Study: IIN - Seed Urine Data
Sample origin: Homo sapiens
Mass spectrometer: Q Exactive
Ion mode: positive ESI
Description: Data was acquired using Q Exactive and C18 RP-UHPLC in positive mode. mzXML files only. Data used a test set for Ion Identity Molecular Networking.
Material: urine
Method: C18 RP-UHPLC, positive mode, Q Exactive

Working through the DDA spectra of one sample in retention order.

{"title": "F1", "precursor_charge": "1+", "rt_sec": 154, "precursor_mz": 271.0783, "peaks": [[107.0491, 100, "C7H7O+ (C3H9NaO6 lost)"], [108.0524, 12], [122.0270, 12], [164.0376, 5], [179.0312, 2], [197.0419, 3], [225.0381, 3], [225.0732, 7, "C9H14NaO5+ (CH2O2 lost)"], [271.0784, 45, "C10H16NaO7+ (precursor)"]]}
Assignment: C10H16NaO7+; most likely C10H16O7 as [M+Na]+. No structure assigned. Another ion of the same compound would help confirm this.

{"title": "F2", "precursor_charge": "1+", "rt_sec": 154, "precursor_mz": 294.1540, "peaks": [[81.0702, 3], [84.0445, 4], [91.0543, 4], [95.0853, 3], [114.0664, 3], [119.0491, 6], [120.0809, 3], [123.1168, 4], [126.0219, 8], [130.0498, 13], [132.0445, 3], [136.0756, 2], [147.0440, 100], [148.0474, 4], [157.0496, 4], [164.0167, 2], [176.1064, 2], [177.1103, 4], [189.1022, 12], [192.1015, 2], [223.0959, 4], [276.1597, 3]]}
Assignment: Not annotated.

{"title": "F3", "precursor_charge": "1+", "rt_sec": 154, "precursor_mz": 279.1311, "peaks": [[110.0712, 4], [119.0855, 4, "C9H11+ (C3H9N2NaO4 lost)"], [120.0809, 5, "C8H10N+ (C4H10NNaO4 lost)"], [123.0526, 4, "C4H8N2NaO+ (C8H12O3 lost)"], [125.0597, 9, "C7H9O2+ (C5H11N2NaO2 lost)"], [143.0702, 3, "C7H11O3+ (C5H9N2NaO lost)"], [144.0653, 9, "C6H10NO3+ (C6H10NNaO lost)"], [151.0477, 15, "C5H8N2NaO2+ (C7H12O2 lost)"], [152.0317, 15, "C5H7NNaO3+ (C7H13NO lost)"], [156.0767, 3], [161.0959, 7, "C11H13O+ (CH7N2NaO3 lost)"], [165.0910, 4, "C10H13O2+ (C2H7N2NaO2 lost)"], [169.0583, 15, "C5H10N2NaO3+ (C7H10O lost)"], [179.1066, 4, "C11H15O2+ (CH5N2NaO2 lost)"], [189.0908, 5, "C12H13O2+ (H7N2NaO2 lost)"], [207.1016, 7, "C12H15O3+ (H5N2NaO lost)"], [225.1121, 17, "C12H17O4+ (H3N2Na lost)"], [226.1155, 4], [243.1223, 15], [244.1256, 4], [262.1046, 17, "C12H17NNaO4+ (NH3 lost)"], [279.1310, 100, "C12H20N2NaO4+ (precursor)"]]}
Assignment: C12H20N2NaO4+; most likely C12H20N2O4 as [M+Na]+. No structure assigned. Class: Carboxylic acids and derivatives.

{"title": "F4", "precursor_charge": "1+", "rt_sec": 155, "precursor_mz": 407.2272, "peaks": [[69.0701, 3], [81.0700, 6, "C6H9+"], [83.0856, 4, "C6H11+"], [93.0698, 3], [95.0854, 15, "C7H11+"], [99.0804, 11, "C6H11O+"], [107.0855, 18, "C8H11+"], [109.1011, 4, "C8H13+"], [111.0803, 3], [121.1011, 34, "C9H13+"], [125.0960, 4, "C8H13O+"], [135.1167, 10, "C10H15+"], [137.1323, 4], [149.1324, 4], [177.1637, 100, "C13H21+"], [178.1670, 6], [195.1378, 5, "C12H19O2+"], [195.1742, 14, "C13H23O+"], [213.1121, 8, "C11H17O4+ (C8H18O5 lost)"], [213.1848, 18, "C13H25O2+ (C6H10O7 lost)"], [229.1411, 3], [230.1443, 4]]}
Assignment: C19H35O9+; most likely C19H34O9 as [M+H]+. No structure assigned.

{"title": "F5", "precursor_charge": "1+", "rt_sec": 156, "precursor_mz": 240.1227, "peaks": [[55.0183, 2, "C3H3O+ (C9H15NO3 lost)"], [55.0547, 9, "C4H7+ (C8H11NO4 lost)"], [69.0701, 3, "C5H9+ (C7H9NO4 lost)"], [83.0605, 2], [83.0856, 23, "C6H11+ (C6H7NO4 lost)"], [84.0444, 27, "C4H6NO+ (C8H12O3 lost)"], [101.0711, 2], [102.0548, 4, "C4H8NO2+ (C8H10O2 lost)"], [111.0804, 26, "C7H11O+ (C5H7NO3 lost)"], [114.0661, 7], [128.1069, 11, "C7H14NO+ (C5H4O3 lost)"], [130.0498, 100, "C5H8NO3+ (C7H10O lost)"], [131.0534, 3], [166.1227, 5, "C10H16NO+ (C2H2O3 lost)"], [180.0478, 4], [194.1176, 3, "C11H16NO2+ (CH2O2 lost)"], [212.1279, 2, "C11H18NO3+ (CO lost)"], [240.1225, 15, "C12H18NO4+ (precursor)"]]}
Assignment: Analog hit: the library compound | CCCCC=CC(=O)NC(CCC(N)=O)C(=O)O | [M+H]+ | delta -17.0265 | -H3N. Ion formula C12H18NO4+. Most simply ammonia lost, in the source or from an ammonium adduct, position undetermined. The formula is firmer than the structure.

{"title": "F6", "precursor_charge": "1+", "rt_sec": 156, "precursor_mz": 337.1752, "peaks": [[57.0339, 3], [60.0812, 20, "C3H10N+"], [69.0702, 3], [85.0285, 100, "C4H5O2+"], [94.0651, 53, "C6H8N+"], [101.0233, 3], [130.0650, 10, "C9H8N+"], [130.0860, 3], [133.0413, 5], [144.1019, 10, "C7H14NO2+ (C10H11NO3 lost)"], [148.0756, 87, "C9H10NO+ (C8H15NO4 lost)"], [149.0792, 3], [162.1125, 2], [176.0706, 68, "C10H10NO2+ (C7H15NO3 lost)"], [177.0740, 3], [185.0444, 11, "C8H9O5+ (C9H16N2 lost)"], [194.0810, 12, "C10H12NO3+ (C7H13NO2 lost)"], [278.1017, 18, "C14H16NO5+ (C3H9N lost)"], [337.1754, 97, "C17H25N2O5+ (precursor)"]]}
Assignment: C17H25N2O5+; most likely C17H24N2O5 as [M+H]+. No structure assigned.
Candidates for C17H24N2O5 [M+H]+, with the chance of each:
- C[N+](C)(C)CC(CC(=O)[O-])OC(=O)CCC(=O)Nc1ccccc1 (in silico): 0.22
- something else: 0.78

{"title": "F7", "precursor_charge": "1+", "rt_sec": 157, "precursor_mz": 216.1593, "peaks": [[55.0547, 11, "C4H7+ (C7H15NO3 lost)"], [72.0811, 4, "C4H10N+ (C7H12O3 lost)"], [81.0701, 6, "C6H9+ (C5H13NO3 lost)"], [82.0652, 6, "C5H8N+ (C6H14O3 lost)"], [83.0856, 23, "C6H11+ (C5H11NO3 lost)"], [93.0698, 11, "C7H9+ (C4H13NO3 lost)"], [95.0855, 16, "C7H11+ (C4H11NO3 lost)"], [107.0853, 5, "C8H11+ (C3H11NO3 lost)"], [111.0439, 5, "C6H7O2+ (C5H15NO lost)"], [126.0913, 37, "C7H12NO+ (C4H10O2 lost)"], [135.0802, 9, "C9H11O+ (C2H11NO2 lost)"], [137.1324, 6, "C10H17+ (CH5NO3 lost)"], [152.1433, 16, "C10H18N+ (CH2O2 + H2O lost)"], [153.0909, 9, "C9H13O2+ (C2H9NO lost)"], [154.1224, 5, "C9H16NO+ (C2H6O2 lost)"], [155.0702, 9], [173.0809, 8], [180.1382, 67, "C11H18NO+ (2 H2O lost)"], [198.1488, 11, "C11H20NO2+ (H2O lost)"], [199.0600, 20], [199.0970, 6], [216.1595, 100, "C11H22NO3+ (precursor)"]]}
Assignment: C11H22NO3+; most likely C11H21NO3 as [M+H]+. No structure assigned.

{"title": "F8", "precursor_charge": "1+", "rt_sec": 158, "precursor_mz": 252.1227, "peaks": [[87.0441, 5, "C4H7O2+ (C9H11NO2 lost)"], [114.0661, 2], [120.0808, 100, "C8H10N+ (C5H8O4 lost)"], [121.0841, 4], [123.0806, 3], [131.0492, 2, "C9H7O+ (C4H11NO3 lost)"], [146.0601, 4, "C9H8NO+ (C4H10O3 lost)"], [149.0597, 2, "C9H9O2+ (C4H9NO2 lost)"], [166.0863, 39, "C9H12NO2+ (C4H6O2 lost)"], [189.0943, 4], [192.0652, 2, "C10H10NO3+ (C3H8O lost)"], [206.1175, 13, "C12H16NO2+ (CH2O2 lost)"], [252.1230, 5, "C13H18NO4+ (precursor)"]]}
Assignment: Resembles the [M+H]+ spectrum of 3-hydroxypentanoyl phenylalanine (CCC(O)CC(=O)NC(Cc1ccccc1)C(=O)O, m/z 266.1387); the precursor differs by -CH2. Formula C13H17NO4, [M+H]+. Suggests one CH2 fewer (demethylated form or lower homolog). The formula is firmer than the structure.

{"title": "F9", "precursor_charge": "1+", "rt_sec": 158, "precursor_mz": 263.1267, "peaks": [[81.0700, 20, "C6H9+ (C9H10O4 lost)"], [93.0699, 27, "C7H9+ (C8H10O4 lost)"], [105.0698, 15, "C8H9+ (C7H10O4 lost)"], [107.0855, 45, "C8H11+ (C7H8O4 lost)"], [119.0854, 19, "C9H11+ (C6H8O4 lost)"], [121.1011, 84, "C9H13+ (C6H6O4 lost)"], [122.0269, 16], [135.0804, 19, "C9H11O+ (C6H8O3 lost)"], [135.1167, 19, "C10H15+ (C5H4O4 lost)"], [145.1011, 25, "C11H13+ (C4H6O4 lost)"], [149.0961, 14, "C10H13O+ (C5H6O3 lost)"], [151.1116, 15, "C10H15O+ (C5H4O3 lost)"], [153.0909, 16, "C9H13O2+ (C6H6O2 lost)"], [163.1117, 100, "C11H15O+ (C4H4O3 lost)"], [167.1065, 15, "C10H15O2+ (C5H4O2 lost)"], [181.1222, 78, "C11H17O2+ (C4H2O2 lost)"], [191.1066, 39, "C12H15O2+ (C3H4O2 lost)"], [209.1171, 28, "C12H17O3+ (C3H2O lost)"], [227.1064, 20, "C15H15O2+ (2 H2O lost)"], [227.1279, 38], [245.1178, 51, "C15H17O3+ (H2O lost)"], [263.1264, 23, "C15H19O4+ (precursor)"]]}
Assignment: Ion formula probably C15H19O4+.

{"title": "F10", "precursor_charge": "1+", "rt_sec": 160, "precursor_mz": 211.1327, "peaks": [[69.0702, 15, "C5H9+ (piece *CC=CCC)"], [70.0654, 20], [81.0699, 11, "C6H9+ (C6H10O3 lost)"], [86.0601, 9], [91.0541, 14, "C7H7+ (C5H12O3 lost)"], [93.0698, 16, "C7H9+ (C5H10O3 lost)"], [95.0491, 10, "C6H7O+ (C6H12O2 lost)"], [95.0855, 10, "C7H11+ (C5H8O3 lost)"], [105.0698, 17, "C8H9+ (C4H10O3 lost)"], [107.0854, 11, "C8H11+ (C4H8O3 lost)"], [109.0648, 11, "C7H9O+ (C5H10O2 lost)"], [119.0855, 18, "C9H11+ (C3H8O3 lost)"], [133.1011, 100, "C10H13+ (C2H6O3 lost)"], [135.0440, 17], [137.0595, 11, "C8H9O2+ (C4H10O lost)"], [147.1167, 29, "C11H15+ (CH2O2 + H2O lost)"], [151.1117, 59, "C10H15O+ (piece *C1CCC(=O)C1CC=CCC)"], [155.0702, 17, "C8H11O3+ (piece *CC1C(=O)CCC1CC(=O)O)"], [165.1274, 10, "C11H17O+ (CH2O2 lost)"], [175.1117, 21, "C12H15O+ (2 H2O lost)"], [193.1219, 35, "C12H17O2+ (H2O lost)"], [211.1317, 27, "C12H19O3+ (precursor)"]]}
Assignment: Putatively Jasmonic acid (C12H18O3, [M+H]+): C1(=O)CCC(CC(=O)O)C1CC=CCC. Class: Fatty Acyls.

{"title": "F11", "precursor_charge": "1+", "rt_sec": 160, "precursor_mz": 354.1753, "peaks": [[55.0547, 10, "C4H7+"], [60.0812, 2], [69.0702, 3], [83.0856, 9, "C6H11+"], [85.0284, 17, "C4H5O2+"], [97.1011, 68, "C7H13+"], [103.0388, 5, "C4H7O3+"], [125.0960, 18, "C8H13O+"], [132.0808, 2], [143.1066, 100, "C8H15O2+"], [144.1106, 3], [161.1171, 3], [178.0858, 5, "C10H12NO2+ (C4H16O7 lost)"], [193.0860, 9, "C11H13O3+ (C3H15NO6 lost)"]]}
Assignment: C14H28NO9+; most likely C14H24O9 as [M+NH4]+. No structure assigned.

{"title": "F12", "precursor_charge": "1+", "rt_sec": 161, "precursor_mz": 200.1279, "peaks": [[57.0703, 16, "C4H9+ (C6H9NO3 lost)"], [83.0492, 100, "C5H7O+ (C5H11NO2 lost)"], [85.0284, 5, "C4H5O2+ (C6H13NO lost)"], [91.0541, 6, "C7H7+ (C3H11NO3 lost)"], [93.0698, 19, "C7H9+ (C3H9NO3 lost)"], [95.0854, 9, "C7H11+ (C3H7NO3 lost)"], [107.0854, 4], [109.1011, 5, "C8H13+ (C2H5NO3 lost)"], [117.0697, 3], [119.0854, 19, "C9H11+ (CH7NO3 lost)"], [125.0960, 6, "C8H13O+ (C2H5NO2 lost)"], [135.0803, 12, "C9H11O+ (CH7NO2 lost)"], [137.0960, 19, "C9H13O+ (CH5NO2 lost)"], [145.1011, 3], [153.0911, 6, "C9H13O2+ (CH5NO lost)"], [154.1222, 7, "C9H16NO+ (CH2O2 lost)"], [163.0752, 5], [163.1116, 3], [165.0911, 4, "C10H13O2+ (H2O + NH3 lost)"], [181.1221, 4], [182.1167, 7, "C10H16NO2+ (H2O lost)"], [200.1279, 20, "C10H18NO3+ (precursor)"]]}
Assignment: The ion is C10H18NO3+.

{"title": "F13", "precursor_charge": "1+", "rt_sec": 161, "precursor_mz": 206.1207, "peaks": [[55.0547, 16, "C4H7+ (C5H13NO2S lost)"], [61.0110, 21, "C2H5S+ (C7H15NO2 lost)"], [69.0701, 13, "C5H9+ (C4H11NO2S lost)"], [73.0650, 3], [83.0856, 100, "C6H11+ (C3H9NO2S lost)"], [84.9598, 5], [101.0420, 6, "C5H9S+ (C4H11NO2 lost)"], [111.0804, 62, "C7H11O+ (C2H9NOS lost)"], [118.0649, 6], [119.0855, 5, "C9H11+ (H9NO2S lost)"], [129.0909, 46, "C7H13O2+ (C2H7NS lost)"], [130.0651, 4], [131.0856, 3], [146.0598, 6], [147.0805, 9], [160.0755, 7], [161.0959, 9], [163.0026, 9], [188.0705, 7], [189.0941, 91, "C9H17O2S+ (NH3 lost)"], [190.0973, 3], [206.1173, 8]]}
Assignment: Ion formula probably C9H20NO2S+.

{"title": "F14", "precursor_charge": "1+", "rt_sec": 162, "precursor_mz": 193.1584, "peaks": [[85.0649, 13, "C5H9O+ (C8H12 lost)"], [91.0541, 11, "C7H7+ (C6H14O lost)"], [93.0698, 16, "C7H9+ (C6H12O lost)"], [95.0855, 9, "C7H11+ (C6H10O lost)"], [99.0804, 100, "C6H11O+ (C7H10 lost)"], [105.0698, 20, "C8H9+ (C5H12O lost)"], [107.0855, 17, "C8H11+ (C5H10O lost)"], [109.1012, 18, "C8H13+ (C5H8O lost)"], [117.0698, 7], [119.0855, 21, "C9H11+ (C4H10O lost)"], [131.0854, 9, "C10H11+ (C3H10O lost)"], [133.0647, 8], [133.1011, 89, "C10H13+ (C3H8O lost)"], [135.0442, 7], [135.0804, 20, "C9H11O+ (C4H10 lost)"], [135.1167, 21, "C10H15+ (C3H6O lost)"], [137.0962, 10, "C9H13O+ (C4H8 lost)"], [147.0795, 7], [147.1169, 18, "C11H15+ (C2H6O lost)"], [175.1118, 18], [175.1483, 11, "C13H19+ (H2O lost)"], [193.1562, 35]]}
Assignment: The ion is C13H21O+.

{"title": "F15", "precursor_charge": "1+", "rt_sec": 162, "precursor_mz": 246.1331, "peaks": [[61.0400, 3], [70.0653, 4], [71.0858, 21, "C5H11+ (piece *CCCCC)"], [83.0493, 3], [84.0444, 38, "C4H6NO+ (C7H14O4 lost)"], [86.0964, 18, "C5H12N+ (C6H8O5 lost)"], [87.0441, 9, "C4H7O2+ (C7H13NO3 lost)"], [99.0804, 15, "C6H11O+ (piece *C(=O)CCCCC)"], [102.0549, 28, "C4H8NO2+ (C7H12O3 lost)"], [114.0549, 16, "C5H8NO2+ (C6H12O3 lost)"], [115.0389, 7, "C5H7O3+ (C6H13NO2 lost)"], [121.1010, 3, "C9H13+ (C2H7NO5 lost)"], [130.0498, 100, "C5H8NO3+ (C6H12O2 lost)"], [132.1018, 9, "C6H14NO2+ (C5H6O3 lost)"], [148.0603, 75, "C5H10NO4+ (piece *NC(CCC(=O)O)C(=O)O)"], [163.0025, 7], [163.1118, 3], [182.1174, 18, "C10H16NO2+ (CH2O2 + H2O lost)"], [191.1065, 6], [200.1279, 7, "C10H18NO3+ (CH2O2 lost)"], [228.1228, 5, "C11H18NO4+ (H2O lost)"], [246.1325, 3, "C11H20NO5+ (precursor)"]]}
Assignment: Putatively Glu-C6:0 (C11H19NO5, [M+H]+): CCCCCC(=O)NC(CCC(=O)O)C(=O)O

{"title": "F16", "precursor_charge": "1+", "rt_sec": 163, "precursor_mz": 390.1759, "peaks": [[85.0284, 12, "C4H5O2+"], [95.0854, 4], [107.0854, 6, "C8H11+"], [113.0233, 2], [121.1010, 2], [133.1011, 3], [141.0181, 5, "C6H5O4+"], [149.0233, 4, "C8H5O3+"], [151.1117, 4], [167.1065, 9, "C10H15O2+"], [177.1636, 3], [179.1065, 12, "C11H15O2+"], [197.1171, 100, "C11H17O3+ (C6H11NO6 lost)"], [198.1206, 5], [373.1491, 11, "C17H25O9+ (NH3 lost)"]]}
Assignment: C17H28NO9+; most likely C17H24O9 as [M+NH4]+. No structure assigned.

{"title": "F17", "precursor_charge": "1+", "rt_sec": 163, "precursor_mz": 278.1413, "peaks": [[61.0110, 8, "C2H5S+"], [91.0541, 4, "C7H7+ (C5H17NO4S lost)"], [93.0698, 5, "C7H9+ (C5H15NO4S lost)"], [95.0854, 14, "C7H11+ (C5H13NO4S lost)"], [101.0233, 6, "C4H5O3+ (C8H19NOS lost)"], [109.1011, 8, "C8H13+ (C4H11NO4S lost)"], [119.0854, 57, "C9H11+ (C3H13NO4S lost)"], [137.0960, 90, "C9H13O+ (C3H11NO3S lost)"], [138.0992, 4], [147.0803, 15, "C10H11O+ (C2H13NO3S lost)"], [155.1065, 16, "C9H15O2+ (C3H9NO2S lost)"], [165.0909, 54, "C10H13O2+ (C2H11NO2S lost)"], [166.0940, 3], [171.1254, 7], [173.0631, 6, "C8H13O2S+ (C4H11NO2 lost)"], [183.1014, 38, "C10H15O3+ (C2H9NOS lost)"], [201.1117, 44, "C10H17O4+ (C2H7NS lost)"], [215.0734, 15, "C10H15O3S+ (C2H9NO lost)"], [243.1041, 3], [261.1150, 100, "C12H21O4S+ (NH3 lost)"], [262.1188, 6], [278.1416, 12, "C12H24NO4S+ (precursor)"]]}
Assignment: The ion is C12H24NO4S+.

{"title": "F18", "precursor_charge": "1+", "rt_sec": 164, "precursor_mz": 382.1709, "peaks": [[55.0546, 5, "C4H7+"], [69.0701, 2], [83.0856, 2], [85.0284, 3], [86.0964, 2], [97.1011, 45, "C7H13+"], [114.0661, 7], [125.0960, 24, "C8H13O+"], [141.0182, 2], [143.1066, 76, "C8H15O2+"], [144.1099, 3], [146.0599, 5], [153.0908, 4], [171.1015, 48, "C9H15O3+"], [189.1120, 100, "C9H17O4+ (C6H11NO6 lost)"], [190.1153, 4], [195.0763, 7], [206.0807, 4], [207.0994, 5]]}
Assignment: C15H28NO10+; most likely C15H24O10 as [M+NH4]+. No structure assigned.

{"title": "F19", "precursor_charge": "1+", "rt_sec": 164, "precursor_mz": 188.1281, "peaks": [[71.0857, 10, "C5H11+ (C4H7NO3 lost)"], [72.0446, 3], [81.0698, 2], [88.1121, 5, "C5H14N+ (C4H4O3 lost)"], [90.0549, 7, "C3H8NO2+ (C6H10O lost)"], [95.0855, 3], [97.1010, 5, "C7H13+ (C2H5NO3 lost)"], [99.0803, 2], [100.0392, 25, "C4H6NO2+ (C5H12O lost)"], [101.0233, 2], [123.0803, 6, "C8H11O+ (CH7NO2 lost)"], [142.1224, 3], [146.0600, 4], [151.0751, 4], [160.0756, 2], [161.0962, 3], [170.1174, 100, "C9H16NO2+ (H2O lost)"], [171.1208, 4], [188.1288, 3, "C9H18NO3+ (precursor)"]]}
Assignment: C9H18NO3+; most likely C9H17NO3 as [M+H]+. No structure assigned.

{"title": "F20", "precursor_charge": "1+", "rt_sec": 164, "precursor_mz": 283.0068, "peaks": [[61.0401, 14], [81.0700, 9, "C6H9+"], [84.0443, 12, "C4H6NO+ (C7H6BrNO lost)"], [84.0807, 19, "C5H10N+ (C6H2BrNO2 lost)"], [89.0598, 13], [104.0528, 9], [105.0699, 10, "C8H9+ (C3H3BrN2O2 lost)"], [107.0491, 10, "C7H7O+ (C4H5BrN2O lost)"], [109.0648, 42, "C7H9O+ (C4H3BrN2O lost)"], [117.0568, 15, "C8H7N+•"], [121.1013, 9], [130.0500, 30], [137.0597, 31, "C8H9O2+ (C3H3BrN2 lost)"], [143.0730, 19, "C10H9N+•"], [154.0863, 12], [167.0816, 10, "C8H11N2O2+ (C3HBr lost)"], [177.1021, 34], [199.0645, 12], [217.0749, 14], [223.9706, 100, "C9H7BrNO+ (C2H5NO lost)"], [237.1604, 9], [265.9806, 100, "C11H9BrNO2+ (NH3 lost)"]]}
Assignment: C11H12BrN2O2+; most likely C11H11BrN2O2 as [M+H]+. No structure assigned.
Candidates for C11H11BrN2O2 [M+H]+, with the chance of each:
- 5-Bromo-tryptophan, NC(Cc1c[nH]c2ccc(Br)cc12)C(=O)O: 0.26
- 2-amino-3-(6-bromo-1H-indol-3-yl)propanoic acid, NC(Cc1c[nH]c2cc(Br)ccc12)C(=O)O: 0.05
- something else: 0.69
